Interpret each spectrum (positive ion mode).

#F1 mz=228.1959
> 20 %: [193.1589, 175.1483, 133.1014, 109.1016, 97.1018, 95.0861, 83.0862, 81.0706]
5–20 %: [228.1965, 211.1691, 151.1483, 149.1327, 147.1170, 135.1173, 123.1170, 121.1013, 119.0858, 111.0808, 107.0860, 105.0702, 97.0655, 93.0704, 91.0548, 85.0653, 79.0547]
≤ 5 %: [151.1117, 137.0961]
Ion formula C13H26NO2+; adduct and structure open. RT 563 s.
Assigned peaks: 79.0547: C6H7+ loss of C7H19NO2 | 81.0706: C6H9+ loss of C7H17NO2 | 83.0862: C6H11+ loss of C7H15NO2 | 85.0653: C5H9O+ loss of C8H17NO | 91.0548: C7H7+ loss of C6H19NO2 | 93.0704: C7H9+ loss of C6H17NO2 | 95.0861: C7H11+ loss of C6H15NO2 | 97.0655: C6H9O+ loss of C7H17NO | 97.1018: C7H13+ loss of C6H13NO2 | 105.0702: C8H9+ loss of C5H17NO2 | 107.0860: C8H11+ loss of C5H15NO2 | 109.1016: C8H13+ loss of C5H13NO2 | 111.0808: C7H11O+ loss of C6H15NO | 119.0858: C9H11+ loss of C4H15NO2 | 121.1013: C9H13+ loss of C4H13NO2 | 123.1170: C9H15+ loss of C4H11NO2 | 133.1014: C10H13+ loss of C3H13NO2 | 135.1173: C10H15+ loss of C3H11NO2 | 147.1170: C11H15+ loss of C2H11NO2 | 149.1327: C11H17+ loss of C2H9NO2 | 151.1117: C10H15O+ loss of C3H11NO | 151.1483: C11H19+ loss of C2H7NO2 | 175.1483: C13H19+ loss of 2 H2O + NH3 | 193.1589: C13H21O+ loss of H2O + NH3 | 211.1691: C13H23O2+ loss of NH3 | 228.1965: C13H26NO2+ (precursor)

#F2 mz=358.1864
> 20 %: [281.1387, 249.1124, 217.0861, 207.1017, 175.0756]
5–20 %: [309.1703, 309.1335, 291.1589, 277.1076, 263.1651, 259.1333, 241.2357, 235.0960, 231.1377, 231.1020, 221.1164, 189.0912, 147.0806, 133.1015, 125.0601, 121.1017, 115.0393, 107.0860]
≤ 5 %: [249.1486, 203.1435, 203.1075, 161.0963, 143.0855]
C17H28NO7+; most likely C17H24O7 as [M+NH4]+. No structure assigned. RT 564 s.
Assigned peaks: 107.0860: C8H11+ | 115.0393: C5H7O3+ | 121.1017: C9H13+ | 125.0601: C7H9O2+ | 133.1015: C10H13+ | 143.0855: C11H11+ | 147.0806: C10H11O+ | 161.0963: C11H13O+ loss of C6H15NO6 | 175.0756: C11H11O2+ loss of C6H17NO5 | 189.0912: C12H13O2+ loss of C5H15NO5 | 203.1435: C14H19O+ loss of C3H9NO6 | 207.1017: C12H15O3+ loss of C5H13NO4 | 231.1020: C14H15O3+ loss of C3H13NO4 | 249.1124: C14H17O4+ loss of C3H11NO3 | 249.1486: C15H21O3+ loss of C2H7NO4 | 259.1333: C16H19O3+ loss of CH9NO4 | 263.1651: C16H23O3+ loss of CH5NO4 | 277.1076: C15H17O5+ loss of C2H11NO2 | 281.1387: C15H21O5+ loss of C2H7NO2 | 309.1335: C16H21O6+ loss of CH7NO

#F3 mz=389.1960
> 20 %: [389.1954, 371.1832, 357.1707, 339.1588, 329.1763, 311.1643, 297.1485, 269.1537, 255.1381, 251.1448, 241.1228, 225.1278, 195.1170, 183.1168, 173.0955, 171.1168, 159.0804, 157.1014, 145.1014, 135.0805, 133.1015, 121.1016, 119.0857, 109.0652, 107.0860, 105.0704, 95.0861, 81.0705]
Ion formula C22H29O6+; adduct and structure open. RT 568 s.
Assigned peaks: 81.0705: C6H9+ | 95.0861: C7H11+ | 105.0704: C8H9+ | 107.0860: C8H11+ | 109.0652: C7H9O+ | 119.0857: C9H11+ | 121.1016: C9H13+ | 133.1015: C10H13+ | 135.0805: C9H11O+ | 145.1014: C11H13+ | 157.1014: C12H13+ | 159.0804: C11H11O+ | 171.1168: C13H15+ | 183.1168: C14H15+ | 195.1170: C15H15+ loss of C7H14O6 | 225.1278: C16H17O+ loss of C6H12O5 | 241.1228: C16H17O2+ loss of C6H12O4 | 251.1448: C18H19O+ loss of C4H10O5 | 255.1381: C17H19O2+ loss of C5H10O4 | 269.1537: C18H21O2+ loss of C4H8O4 | 311.1643: C20H23O3+ loss of C2H6O3 | 329.1763: C20H25O4+ loss of C2H4O2 | 357.1707: C21H25O5+ loss of CH4O | 389.1954: C22H29O6+ (precursor)

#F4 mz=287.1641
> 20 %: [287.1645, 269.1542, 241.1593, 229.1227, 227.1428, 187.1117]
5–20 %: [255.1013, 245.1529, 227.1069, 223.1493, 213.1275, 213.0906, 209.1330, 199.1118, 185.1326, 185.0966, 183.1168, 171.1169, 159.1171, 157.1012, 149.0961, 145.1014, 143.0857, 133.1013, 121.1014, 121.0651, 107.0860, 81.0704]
Ion formula C18H23O3+; adduct and structure open. RT 569 s.
Assigned peaks: 81.0704: C6H9+ | 107.0860: C8H11+ loss of C10H12O3 | 121.0651: C8H9O+ loss of C10H14O2 | 121.1014: C9H13+ loss of C9H10O3 | 133.1013: C10H13+ loss of C8H10O3 | 143.0857: C11H11+ loss of C7H12O3 | 145.1014: C11H13+ loss of C7H10O3 | 149.0961: C10H13O+ loss of C8H10O2 | 157.1012: C12H13+ loss of C6H10O3 | 159.1171: C12H15+ loss of C6H8O3 | 171.1169: C13H15+ loss of C5H8O3 | 183.1168: C14H15+ loss of C4H8O3 | 185.0966: C13H13O+ loss of C5H10O2 | 185.1326: C14H17+ loss of C4H6O3 | 187.1117: C13H15O+ loss of C5H8O2 | 199.1118: C14H15O+ loss of C4H8O2 | 209.1330: C16H17+ loss of C2H6O3 | 213.1275: C15H17O+ loss of C3H6O2 | 223.1493: C17H19+ loss of CH2O2 + H2O | 227.1069: C15H15O2+ loss of C3H8O | 229.1227: C15H17O2+ loss of C3H6O | 241.1593: C17H21O+ loss of CH2O2 | 269.1542: C18H21O2+ loss of H2O | 287.1645: C18H23O3+ (precursor)

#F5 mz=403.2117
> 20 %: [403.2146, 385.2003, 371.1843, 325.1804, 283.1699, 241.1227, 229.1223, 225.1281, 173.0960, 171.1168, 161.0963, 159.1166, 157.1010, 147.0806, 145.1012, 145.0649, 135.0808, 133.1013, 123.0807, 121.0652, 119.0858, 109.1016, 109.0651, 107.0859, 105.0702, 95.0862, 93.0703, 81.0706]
Ion formula C23H31O6+; adduct and structure open. RT 569 s.
Assigned peaks: 81.0706: C6H9+ | 93.0703: C7H9+ | 95.0862: C7H11+ | 105.0702: C8H9+ | 107.0859: C8H11+ | 109.0651: C7H9O+ | 109.1016: C8H13+ | 119.0858: C9H11+ | 121.0652: C8H9O+ | 123.0807: C8H11O+ | 133.1013: C10H13+ | 135.0808: C9H11O+ | 145.0649: C10H9O+ | 145.1012: C11H13+ | 147.0806: C10H11O+ | 157.1010: C12H13+ | 159.1166: C12H15+ | 161.0963: C11H13O+ | 171.1168: C13H15+ | 173.0960: C12H13O+ | 225.1281: C16H17O+ loss of C7H14O5 | 229.1223: C15H17O2+ loss of C8H14O4 | 241.1227: C16H17O2+ loss of C7H14O4 | 283.1699: C19H23O2+ loss of C4H8O4 | 325.1804: C21H25O3+ loss of C2H6O3 | 403.2146: C23H31O6+ (precursor)

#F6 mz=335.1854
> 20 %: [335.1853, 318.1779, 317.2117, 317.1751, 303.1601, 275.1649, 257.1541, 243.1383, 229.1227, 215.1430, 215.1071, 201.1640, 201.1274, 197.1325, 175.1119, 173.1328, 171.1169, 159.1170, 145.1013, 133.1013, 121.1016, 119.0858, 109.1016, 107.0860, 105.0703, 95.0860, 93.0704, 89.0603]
Ion formula C19H27O5+; adduct and structure open. RT 570 s.
Assigned peaks: 93.0704: C7H9+ | 95.0860: C7H11+ | 105.0703: C8H9+ | 107.0860: C8H11+ | 109.1016: C8H13+ | 119.0858: C9H11+ | 121.1016: C9H13+ | 133.1013: C10H13+ | 145.1013: C11H13+ loss of C8H14O5 | 159.1170: C12H15+ loss of C7H12O5 | 171.1169: C13H15+ loss of C6H12O5 | 173.1328: C13H17+ loss of C6H10O5 | 175.1119: C12H15O+ loss of C7H12O4 | 197.1325: C15H17+ loss of C4H10O5 | 201.1274: C14H17O+ loss of C5H10O4 | 201.1640: C15H21+ loss of C4H6O5 | 215.1071: C14H15O2+ loss of C5H12O3 | 215.1430: C15H19O+ loss of C4H8O4 | 229.1227: C15H17O2+ loss of C4H10O3 | 243.1383: C16H19O2+ loss of C3H8O3 | 257.1541: C17H21O2+ loss of C2H6O3 | 275.1649: C17H23O3+ loss of C2H4O2 | 303.1601: C18H23O4+ loss of CH4O | 317.1751: C19H25O4+ loss of H2O | 335.1853: C19H27O5+ (precursor)

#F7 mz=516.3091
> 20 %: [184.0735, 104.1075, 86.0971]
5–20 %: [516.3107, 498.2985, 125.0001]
lysophosphatidylcholine; LPC 18:4; C26H46NO7P; [M+H]+. The chain is known only by its carbons and double bonds. RT 571 s.
Assigned peaks: 86.0971: C5H12N+ | 104.1075: C5H14NO+ | 125.0001: C2H6O4P+ | 184.0735: C5H15NO4P+ | 498.2985: C26H45NO6P+ loss of H2O | 516.3107: C26H47NO7P+ (precursor)

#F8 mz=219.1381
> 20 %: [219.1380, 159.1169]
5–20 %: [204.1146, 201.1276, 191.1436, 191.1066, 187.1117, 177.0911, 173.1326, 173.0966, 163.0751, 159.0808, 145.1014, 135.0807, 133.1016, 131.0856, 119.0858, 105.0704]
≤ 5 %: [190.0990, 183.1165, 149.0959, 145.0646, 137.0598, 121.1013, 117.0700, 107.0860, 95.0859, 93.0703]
Ion formula C14H19O2+; adduct and structure open. RT 571 s.
Assigned peaks: 93.0703: C7H9+ loss of C7H10O2 | 95.0859: C7H11+ loss of C7H8O2 | 105.0704: C8H9+ loss of C6H10O2 | 107.0860: C8H11+ loss of C6H8O2 | 117.0700: C9H9+ loss of C5H10O2 | 119.0858: C9H11+ loss of C5H8O2 | 121.1013: C9H13+ loss of C5H6O2 | 131.0856: C10H11+ loss of C4H8O2 | 133.1016: C10H13+ loss of C4H6O2 | 135.0807: C9H11O+ loss of C5H8O | 137.0598: C8H9O2+ loss of C6H10 | 145.0646: C10H9O+ loss of C4H10O | 145.1014: C11H13+ loss of C3H6O2 | 149.0959: C10H13O+ loss of C4H6O | 159.0808: C11H11O+ loss of C3H8O | 159.1169: C12H15+ loss of C2H4O2 | 163.0751: C10H11O2+ loss of C4H8 | 173.0966: C12H13O+ loss of C2H6O | 173.1326: C13H17+ loss of CH2O2 | 177.0911: C11H13O2+ loss of C3H6 | 187.1117: C13H15O+ loss of CH4O | 190.0990: C12H14O2+• | 191.1066: C12H15O2+ loss of C2H4 | 191.1436: C13H19O+ loss of CO | 201.1276: C14H17O+ loss of H2O | 204.1146: C13H16O2+• | 219.1380: C14H19O2+ (precursor)

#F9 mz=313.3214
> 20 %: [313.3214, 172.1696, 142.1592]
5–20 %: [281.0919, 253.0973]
C19H41N2O+; most likely C19H40N2O as [M+H]+. No structure assigned. RT 572 s.
Assigned peaks: 142.1592: C9H20N+ loss of C10H21NO | 172.1696: C10H22NO+ loss of C9H19N | 313.3214: C19H41N2O+ (precursor)

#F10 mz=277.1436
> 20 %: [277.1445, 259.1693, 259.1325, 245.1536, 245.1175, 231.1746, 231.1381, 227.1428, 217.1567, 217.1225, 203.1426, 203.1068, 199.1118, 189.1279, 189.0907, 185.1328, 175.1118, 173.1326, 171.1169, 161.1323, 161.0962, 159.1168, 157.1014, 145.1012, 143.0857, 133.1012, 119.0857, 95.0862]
Ion formula C16H21O4+; adduct and structure open. RT 574 s.
Assigned peaks: 95.0862: C7H11+ loss of C9H10O4 | 119.0857: C9H11+ loss of C7H10O4 | 133.1012: C10H13+ loss of C6H8O4 | 143.0857: C11H11+ loss of C5H10O4 | 145.1012: C11H13+ loss of C5H8O4 | 157.1014: C12H13+ loss of C4H8O4 | 159.1168: C12H15+ loss of C4H6O4 | 161.0962: C11H13O+ loss of C5H8O3 | 161.1323: C12H17+ loss of C4H4O4 | 171.1169: C13H15+ loss of C3H6O4 | 173.1326: C13H17+ loss of C3H4O4 | 175.1118: C12H15O+ loss of C4H6O3 | 185.1328: C14H17+ loss of C2H4O4 | 189.1279: C13H17O+ loss of C3H4O3 | 199.1118: C14H15O+ loss of C2H6O3 | 203.1068: C13H15O2+ loss of C3H6O2 | 217.1225: C14H17O2+ loss of C2H4O2 | 231.1381: C15H19O2+ loss of CH2O2 | 245.1175: C15H17O3+ loss of CH4O | 277.1445: C16H21O4+ (precursor)

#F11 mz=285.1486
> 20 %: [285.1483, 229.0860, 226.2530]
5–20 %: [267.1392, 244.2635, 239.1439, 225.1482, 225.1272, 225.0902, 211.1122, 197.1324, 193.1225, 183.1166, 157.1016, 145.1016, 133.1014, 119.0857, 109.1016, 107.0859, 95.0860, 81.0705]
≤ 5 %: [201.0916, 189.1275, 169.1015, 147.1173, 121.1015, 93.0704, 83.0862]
Ion formula C18H21O3+; adduct and structure open. RT 575 s.
Assigned peaks: 81.0705: C6H9+ | 83.0862: C6H11+ | 93.0704: C7H9+ loss of C11H12O3 | 95.0860: C7H11+ loss of C11H10O3 | 107.0859: C8H11+ loss of C10H10O3 | 109.1016: C8H13+ loss of C10H8O3 | 119.0857: C9H11+ loss of C9H10O3 | 121.1015: C9H13+ loss of C9H8O3 | 133.1014: C10H13+ loss of C8H8O3 | 145.1016: C11H13+ loss of C7H8O3 | 147.1173: C11H15+ loss of C7H6O3 | 157.1016: C12H13+ loss of C6H8O3 | 169.1015: C13H13+ loss of C5H8O3 | 183.1166: C14H15+ loss of C4H6O3 | 189.1275: C13H17O+ loss of C5H4O2 | 193.1225: C12H17O2+ loss of C6H4O | 197.1324: C15H17+ loss of C3H4O3 | 201.0916: C13H13O2+ loss of C5H8O | 211.1122: C15H15O+ loss of C3H6O2 | 229.0860: C14H13O3+ loss of C4H8 | 239.1439: C17H19O+ loss of CH2O2 | 267.1392: C18H19O2+ loss of H2O | 285.1483: C18H21O3+ (precursor)

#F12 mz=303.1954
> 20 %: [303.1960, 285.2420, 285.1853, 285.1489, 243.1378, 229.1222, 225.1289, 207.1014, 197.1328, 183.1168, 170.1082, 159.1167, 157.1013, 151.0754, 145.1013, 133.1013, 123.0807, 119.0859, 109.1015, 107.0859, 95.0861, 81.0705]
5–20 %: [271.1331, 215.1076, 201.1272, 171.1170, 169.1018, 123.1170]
Ion formula C19H27O3+; adduct and structure open. RT 576 s.
Assigned peaks: 81.0705: C6H9+ | 95.0861: C7H11+ | 107.0859: C8H11+ loss of C11H16O3 | 109.1015: C8H13+ loss of C11H14O3 | 119.0859: C9H11+ loss of C10H16O3 | 123.0807: C8H11O+ loss of C11H16O2 | 123.1170: C9H15+ loss of C10H12O3 | 133.1013: C10H13+ loss of C9H14O3 | 145.1013: C11H13+ loss of C8H14O3 | 151.0754: C9H11O2+ loss of C10H16O | 157.1013: C12H13+ loss of C7H14O3 | 159.1167: C12H15+ loss of C7H12O3 | 169.1018: C13H13+ loss of C6H14O3 | 171.1170: C13H15+ loss of C6H12O3 | 183.1168: C14H15+ loss of C5H12O3 | 197.1328: C15H17+ loss of C4H10O3 | 201.1272: C14H17O+ loss of C5H10O2 | 207.1014: C12H15O3+ loss of C7H12 | 215.1076: C14H15O2+ loss of C5H12O | 225.1289: C16H17O+ loss of C3H10O2 | 285.1853: C19H25O2+ loss of H2O | 303.1960: C19H27O3+ (precursor)

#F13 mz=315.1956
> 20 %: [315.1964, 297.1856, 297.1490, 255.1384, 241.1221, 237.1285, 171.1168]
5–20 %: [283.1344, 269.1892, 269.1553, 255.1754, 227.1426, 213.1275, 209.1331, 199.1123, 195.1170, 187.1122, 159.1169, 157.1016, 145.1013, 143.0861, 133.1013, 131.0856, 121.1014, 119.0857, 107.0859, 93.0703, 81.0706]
Ion formula C20H27O3+; adduct and structure open. RT 577 s.
Assigned peaks: 81.0706: C6H9+ | 93.0703: C7H9+ | 107.0859: C8H11+ | 119.0857: C9H11+ loss of C11H16O3 | 121.1014: C9H13+ loss of C11H14O3 | 131.0856: C10H11+ loss of C10H16O3 | 133.1013: C10H13+ loss of C10H14O3 | 143.0861: C11H11+ loss of C9H16O3 | 145.1013: C11H13+ loss of C9H14O3 | 157.1016: C12H13+ loss of C8H14O3 | 159.1169: C12H15+ loss of C8H12O3 | 171.1168: C13H15+ loss of C7H12O3 | 187.1122: C13H15O+ loss of C7H12O2 | 195.1170: C15H15+ loss of C5H12O3 | 199.1123: C14H15O+ loss of C6H12O2 | 209.1331: C16H17+ loss of C4H10O3 | 213.1275: C15H17O+ loss of C5H10O2 | 237.1285: C17H17O+ loss of C3H10O2 | 255.1384: C17H19O2+ loss of C3H8O | 255.1754: C18H23O+ loss of C2H4O2 | 269.1553: C18H21O2+ loss of C2H6O | 297.1856: C20H25O2+ loss of H2O | 315.1964: C20H27O3+ (precursor)

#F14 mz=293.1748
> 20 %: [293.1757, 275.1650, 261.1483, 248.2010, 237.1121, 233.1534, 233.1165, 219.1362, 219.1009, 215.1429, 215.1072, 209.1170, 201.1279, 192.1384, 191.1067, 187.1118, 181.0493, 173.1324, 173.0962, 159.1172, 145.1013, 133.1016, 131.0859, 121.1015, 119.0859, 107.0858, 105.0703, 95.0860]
Ion formula C17H25O4+; adduct and structure open. RT 577 s.
Assigned peaks: 95.0860: C7H11+ loss of C10H14O4 | 105.0703: C8H9+ loss of C9H16O4 | 107.0858: C8H11+ loss of C9H14O4 | 119.0859: C9H11+ loss of C8H14O4 | 121.1015: C9H13+ loss of C8H12O4 | 131.0859: C10H11+ loss of C7H14O4 | 133.1016: C10H13+ loss of C7H12O4 | 145.1013: C11H13+ loss of C6H12O4 | 159.1172: C12H15+ loss of C5H10O4 | 173.0962: C12H13O+ loss of C5H12O3 | 173.1324: C13H17+ loss of C4H8O4 | 181.0493: C9H9O4+ loss of C8H16 | 187.1118: C13H15O+ loss of C4H10O3 | 191.1067: C12H15O2+ loss of C5H10O2 | 201.1279: C14H17O+ loss of C3H8O3 | 215.1072: C14H15O2+ loss of C3H10O2 | 215.1429: C15H19O+ loss of C2H6O3 | 237.1121: C13H17O4+ loss of C4H8 | 275.1650: C17H23O3+ loss of H2O | 293.1757: C17H25O4+ (precursor)

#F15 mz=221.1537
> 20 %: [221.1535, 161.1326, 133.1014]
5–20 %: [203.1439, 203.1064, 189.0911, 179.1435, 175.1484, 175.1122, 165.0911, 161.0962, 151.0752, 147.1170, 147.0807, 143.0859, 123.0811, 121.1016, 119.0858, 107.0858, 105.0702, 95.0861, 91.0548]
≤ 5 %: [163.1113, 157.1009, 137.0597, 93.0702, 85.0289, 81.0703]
Ion formula C14H21O2+; adduct and structure open. RT 578 s.
Assigned peaks: 81.0703: C6H9+ loss of C8H12O2 | 85.0289: C4H5O2+ loss of C10H16 | 91.0548: C7H7+ loss of C7H14O2 | 93.0702: C7H9+ loss of C7H12O2 | 95.0861: C7H11+ loss of C7H10O2 | 105.0702: C8H9+ loss of C6H12O2 | 107.0858: C8H11+ loss of C6H10O2 | 119.0858: C9H11+ loss of C5H10O2 | 121.1016: C9H13+ loss of C5H8O2 | 123.0811: C8H11O+ loss of C6H10O | 133.1014: C10H13+ loss of C4H8O2 | 137.0597: C8H9O2+ loss of C6H12 | 143.0859: C11H11+ loss of C3H10O2 | 147.0807: C10H11O+ loss of C4H10O | 147.1170: C11H15+ loss of C3H6O2 | 151.0752: C9H11O2+ loss of C5H10 | 157.1009: C12H13+ loss of C2H8O2 | 161.0962: C11H13O+ loss of C3H8O | 161.1326: C12H17+ loss of C2H4O2 | 165.0911: C10H13O2+ loss of C4H8 | 175.1122: C12H15O+ loss of C2H6O | 175.1484: C13H19+ loss of CH2O2 | 179.1435: C12H19O+ loss of C2H2O | 203.1439: C14H19O+ loss of H2O | 221.1535: C14H21O2+ (precursor)

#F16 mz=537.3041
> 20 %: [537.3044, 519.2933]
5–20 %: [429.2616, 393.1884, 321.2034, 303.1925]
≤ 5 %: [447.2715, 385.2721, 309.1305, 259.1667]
C27H46NaO9+; most likely C27H46O9 as [M+Na]+. No structure assigned. RT 578 s.
Assigned peaks: 385.2721: C23H38NaO3+ loss of C4H8O6 | 429.2616: C24H38NaO5+ loss of C3H8O4 | 519.2933: C27H44NaO8+ loss of H2O | 537.3044: C27H46NaO9+ (precursor)

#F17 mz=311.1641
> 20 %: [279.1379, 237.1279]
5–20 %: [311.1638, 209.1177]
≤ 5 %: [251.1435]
Ion formula C20H23O3+; adduct and structure open. RT 579 s.
Assigned peaks: 209.1177: C12H17O3+ loss of C8H6 | 237.1279: C17H17O+ loss of C3H6O2 | 251.1435: C18H19O+ loss of C2H4O2 | 311.1638: C20H23O3+ (precursor)

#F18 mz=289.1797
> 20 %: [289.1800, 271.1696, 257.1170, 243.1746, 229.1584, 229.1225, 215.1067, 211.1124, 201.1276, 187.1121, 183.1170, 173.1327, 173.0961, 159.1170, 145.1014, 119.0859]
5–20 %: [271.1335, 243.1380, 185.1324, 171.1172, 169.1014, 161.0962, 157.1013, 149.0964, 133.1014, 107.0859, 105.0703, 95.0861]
Ion formula C18H25O3+; adduct and structure open. RT 579 s.
Assigned peaks: 95.0861: C7H11+ loss of C11H14O3 | 105.0703: C8H9+ loss of C10H16O3 | 107.0859: C8H11+ loss of C10H14O3 | 119.0859: C9H11+ loss of C9H14O3 | 133.1014: C10H13+ loss of C8H12O3 | 145.1014: C11H13+ loss of C7H12O3 | 149.0964: C10H13O+ loss of C8H12O2 | 157.1013: C12H13+ loss of C6H12O3 | 159.1170: C12H15+ loss of C6H10O3 | 161.0962: C11H13O+ loss of C7H12O2 | 169.1014: C13H13+ loss of C5H12O3 | 171.1172: C13H15+ loss of C5H10O3 | 173.0961: C12H13O+ loss of C6H12O2 | 173.1327: C13H17+ loss of C5H8O3 | 183.1170: C14H15+ loss of C4H10O3 | 185.1324: C14H17+ loss of C4H8O3 | 187.1121: C13H15O+ loss of C5H10O2 | 201.1276: C14H17O+ loss of C4H8O2 | 211.1124: C15H15O+ loss of C3H10O2 | 215.1067: C14H15O2+ loss of C4H10O | 229.1225: C15H17O2+ loss of C3H8O | 243.1380: C16H19O2+ loss of C2H6O | 243.1746: C17H23O+ loss of CH2O2 | 271.1696: C18H23O2+ loss of H2O | 289.1800: C18H25O3+ (precursor)

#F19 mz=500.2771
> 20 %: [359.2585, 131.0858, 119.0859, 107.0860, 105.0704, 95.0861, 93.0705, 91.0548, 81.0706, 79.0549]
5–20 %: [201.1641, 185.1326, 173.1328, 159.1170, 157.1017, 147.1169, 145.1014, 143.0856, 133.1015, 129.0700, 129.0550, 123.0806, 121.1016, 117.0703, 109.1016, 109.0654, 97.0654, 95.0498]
LPE 20:5, C25H42NO7P, [M+H]+; lysophosphatidylethanolamine by its class-specific fragments. RT 580 s.
Assigned peaks: 79.0549: C6H7+ | 81.0706: C6H9+ | 91.0548: C7H7+ | 93.0705: C7H9+ | 95.0498: C6H7O+ | 95.0861: C7H11+ | 97.0654: C6H9O+ | 105.0704: C8H9+ | 107.0860: C8H11+ | 109.0654: C7H9O+ | 109.1016: C8H13+ | 117.0703: C9H9+ | 119.0859: C9H11+ | 121.1016: C9H13+ | 123.0806: C8H11O+ | 129.0550: C6H9O3+ | 129.0700: C10H9+ | 131.0858: C10H11+ | 133.1015: C10H13+ | 143.0856: C11H11+ | 145.1014: C11H13+ | 147.1169: C11H15+ | 157.1017: C12H13+ | 159.1170: C12H15+ | 173.1328: C13H17+ | 185.1326: C14H17+ | 201.1641: C15H21+ | 359.2585: C23H35O3+ loss of C2H8NO4P

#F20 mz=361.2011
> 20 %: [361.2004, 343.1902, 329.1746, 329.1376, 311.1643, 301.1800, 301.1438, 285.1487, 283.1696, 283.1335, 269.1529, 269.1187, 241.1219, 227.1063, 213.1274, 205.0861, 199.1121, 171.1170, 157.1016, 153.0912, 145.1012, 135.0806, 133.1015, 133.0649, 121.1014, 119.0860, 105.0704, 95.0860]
Ion formula C21H29O5+; adduct and structure open. RT 580 s.
Assigned peaks: 95.0860: C7H11+ | 105.0704: C8H9+ | 119.0860: C9H11+ | 121.1014: C9H13+ | 133.0649: C9H9O+ | 133.1015: C10H13+ | 135.0806: C9H11O+ | 145.1012: C11H13+ | 153.0912: C9H13O2+ | 157.1016: C12H13+ | 171.1170: C13H15+ loss of C8H14O5 | 199.1121: C14H15O+ loss of C7H14O4 | 205.0861: C12H13O3+ loss of C9H16O2 | 213.1274: C15H17O+ loss of C6H12O4 | 283.1335: C18H19O3+ loss of C3H10O2 | 283.1696: C19H23O2+ loss of C2H6O3 | 285.1487: C18H21O3+ loss of C3H8O2 | 301.1438: C18H21O4+ loss of C3H8O | 301.1800: C19H25O3+ loss of C2H4O2 | 361.2004: C21H29O5+ (precursor)

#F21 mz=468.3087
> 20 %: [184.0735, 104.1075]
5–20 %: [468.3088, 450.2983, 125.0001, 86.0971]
Level 3: LPC 14:0 | C22H46NO7P | [M+H]+. RT 583 s.
Assigned peaks: 86.0971: C5H12N+ | 104.1075: C5H14NO+ | 125.0001: C2H6O4P+ | 184.0735: C5H15NO4P+ | 450.2983: C22H45NO6P+ loss of H2O | 468.3088: C22H47NO7P+ (precursor)

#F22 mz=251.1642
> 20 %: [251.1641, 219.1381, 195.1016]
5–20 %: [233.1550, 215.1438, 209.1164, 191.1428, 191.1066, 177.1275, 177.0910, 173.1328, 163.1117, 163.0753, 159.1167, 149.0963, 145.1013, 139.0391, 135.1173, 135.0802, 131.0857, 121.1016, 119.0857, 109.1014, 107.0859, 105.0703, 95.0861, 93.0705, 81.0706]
C15H23O3+; most likely C15H22O3 as [M+H]+. No structure assigned. RT 584 s.
Assigned peaks: 81.0706: C6H9+ loss of C9H14O3 | 93.0705: C7H9+ loss of C8H14O3 | 95.0861: C7H11+ loss of C8H12O3 | 105.0703: C8H9+ loss of C7H14O3 | 107.0859: C8H11+ loss of C7H12O3 | 109.1014: C8H13+ loss of C7H10O3 | 119.0857: C9H11+ loss of C6H12O3 | 121.1016: C9H13+ loss of C6H10O3 | 131.0857: C10H11+ loss of C5H12O3 | 135.0802: C9H11O+ loss of C6H12O2 | 135.1173: C10H15+ loss of C5H8O3 | 139.0391: C7H7O3+ loss of C8H16 | 145.1013: C11H13+ loss of C4H10O3 | 149.0963: C10H13O+ loss of C5H10O2 | 159.1167: C12H15+ loss of C3H8O3 | 163.0753: C10H11O2+ loss of C5H12O | 163.1117: C11H15O+ loss of C4H8O2 | 173.1328: C13H17+ loss of C2H6O3 | 177.0910: C11H13O2+ loss of C4H10O | 177.1275: C12H17O+ loss of C3H6O2 | 191.1066: C12H15O2+ loss of C3H8O | 191.1428: C13H19O+ loss of C2H4O2 | 195.1016: C11H15O3+ loss of C4H8 | 215.1438: C15H19O+ loss of 2 H2O | 219.1381: C14H19O2+ loss of CH4O | 233.1550: C15H21O2+ loss of H2O | 251.1641: C15H23O3+ (precursor)

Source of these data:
Source given for the study: environmental samples
Mass spectrometer: Q Exactive
Preparation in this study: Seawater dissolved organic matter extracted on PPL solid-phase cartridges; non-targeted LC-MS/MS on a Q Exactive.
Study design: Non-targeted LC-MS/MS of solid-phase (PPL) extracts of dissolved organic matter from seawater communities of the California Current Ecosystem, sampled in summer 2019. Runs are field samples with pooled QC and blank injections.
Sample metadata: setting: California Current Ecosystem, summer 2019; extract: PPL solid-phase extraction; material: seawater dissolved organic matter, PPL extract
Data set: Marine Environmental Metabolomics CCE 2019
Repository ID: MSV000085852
